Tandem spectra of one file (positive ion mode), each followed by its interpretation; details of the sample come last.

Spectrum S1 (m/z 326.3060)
57.0704(0.07)(C4H9+) 62.0197(0.05) 62.0605(1.00)(C2H8NO+) 64.0163(0.05) 69.0704(0.06)(C5H9+)
72.0145(0.05) 81.0701(0.10)(C6H9+) 83.0857(0.08)(C6H11+) 90.9036(0.05) 90.9767(0.14)
95.0856(0.11)(C7H11+) 109.1013(0.07)(C8H13+) 116.8957(0.05) 128.0927(0.05) 154.1780(0.05)
175.8686(0.06) 219.0834(0.05) 230.8699(0.06) 233.9005(0.12) 238.8793(0.07)
243.8847(0.08) 261.8951(0.10) 263.8907(0.08) 278.0284(0.06) 326.3058(0.19)(C20H40NO2+ precursor)
Result: Lipid: NAE 18:1 (C20H39NO2, [M+H]+). RT = 6.1 min

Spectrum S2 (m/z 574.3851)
56.9297(0.03) 59.0496(0.03) 86.0967(0.13)(C5H12N+) 91.8903(0.12) 91.8934(0.07)
95.0858(0.03) 104.1071(1.00)(C5H14NO+) 105.1104(0.04) 146.9818(0.10)(C2H5NaO4P+) 147.1171(0.05)(C11H15+)
462.0885(0.07) 487.0024(0.05) 515.3101(0.05)(C25H49NaO7P+ (C3H9N lost)) 535.2603(0.04)
Result: C28H58NNaO7P+; most likely C28H58NO7P as [M+Na]+. No structure assigned. Class: Glycerophospholipids. (p = 0.94). RT = 6.1 min

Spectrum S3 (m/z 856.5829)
58.9903(0.02) 59.0497(0.09)(C3H7O+) 60.0812(0.05)(C3H10N+) 67.0547(0.04)(C5H7+) 71.0732(0.03)
79.0545(0.04) 81.0702(0.06)(C6H9+) 86.0966(0.53)(C5H12N+) 87.1000(0.05) 89.0599(0.13)
91.8911(0.05) 93.0700(0.04)(C7H9+) 95.0856(0.04)(C7H11+) 102.9189(0.03) 124.9998(0.08)(C2H6O4P+)
133.0860(0.06) 134.0632(0.03) 146.9819(0.49) 184.0735(1.00)(C5H15NO4P+) 185.0768(0.11)
226.7428(0.03) 289.3610(0.03) 334.4010(0.04) 344.8570(0.03) 491.4907(0.03)
Result: [M+H]+ of PC 42:9, C50H82NO8P. (p = 0.91). RT = 6.5 min

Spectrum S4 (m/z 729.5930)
59.0497(0.13)(C3H7O+) 60.0813(0.03) 73.0287(0.03) 86.0966(0.16)(C5H12N+) 89.0598(0.17)
91.8919(0.06) 103.0755(0.02) 125.0001(0.03) 133.0860(0.06) 146.9820(0.03)
147.1018(0.02) 184.0734(1.00)(C5H15NO4P+) 185.0769(0.05) 276.0771(0.02) 537.7173(0.02)
549.1800(0.02) 655.8367(0.02) 690.5327(0.02)
Result: [M+H]+ of SM 36:2;O2, C41H81N2O6P. (p = 0.91). RT = 6.6 min

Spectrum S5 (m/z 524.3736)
60.0812(0.07)(C3H10N+) 65.9539(0.03) 66.0487(0.03) 69.0506(0.03) 69.8986(0.04)
86.0966(0.22)(C5H12N+) 88.0203(0.04) 89.0598(0.14) 90.9767(0.04) 102.9964(0.05)
104.1071(0.83)(C5H14NO+) 105.1106(0.04) 125.0000(0.06)(C2H6O4P+) 133.0862(0.12) 135.0007(0.05)
184.0333(0.04) 184.0735(1.00)(C5H15NO4P+) 241.9258(0.05) 249.1643(0.04) 262.0888(0.04)
267.7336(0.04) 327.2006(0.08) 340.0974(0.04) 349.6510(0.04) 389.8399(0.05)
438.6891(0.04)
Result: Ion formula C26H55NO7P+; adduct and structure open. Class: Glycerophospholipids. (p = 1.00). RT = 6.6 min

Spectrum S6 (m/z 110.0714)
54.0344(0.01) 56.0500(0.01) 58.0531(0.04) 67.0295(0.01) 67.0546(0.01)
68.0498(0.08)(C4H6N+ (CH2N2 lost)) 69.0451(0.23)(C3H5N2+ (C2H3N lost)) 70.0404(0.02) 70.0655(0.14)(C4H8N+ (CN2 lost)) 71.0607(0.01)(C3H7N2+ (C2HN lost))
71.0734(0.01) 81.0449(0.03) 82.0653(0.02) 83.0606(0.07)(C4H7N2+ (HCN lost)) 84.0810(0.01)
85.0762(0.01) 88.0044(0.08) 89.0021(0.01) 93.0449(0.04)(C5H5N2+ (NH3 lost)) 94.0652(0.03)
95.0604(0.01) 96.0557(0.01) 96.0685(0.01) 97.0097(0.05) 98.0072(0.01)
110.0714(1.00)(C5H8N3+ precursor)
Result: Level 3: related to the [M+H]+ ion of Betazole, NCCc1cc[nH]n1, with -H2 (-2.0157 Da). So [M+H]+ of C5H7N3. The link is tentative. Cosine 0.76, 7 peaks. RT = 7.3 min

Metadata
Organism: Mus musculus
Mass spectrometer: Q Exactive
Run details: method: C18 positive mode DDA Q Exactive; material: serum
Data set: Maternal Infant Mouse Antibiotics
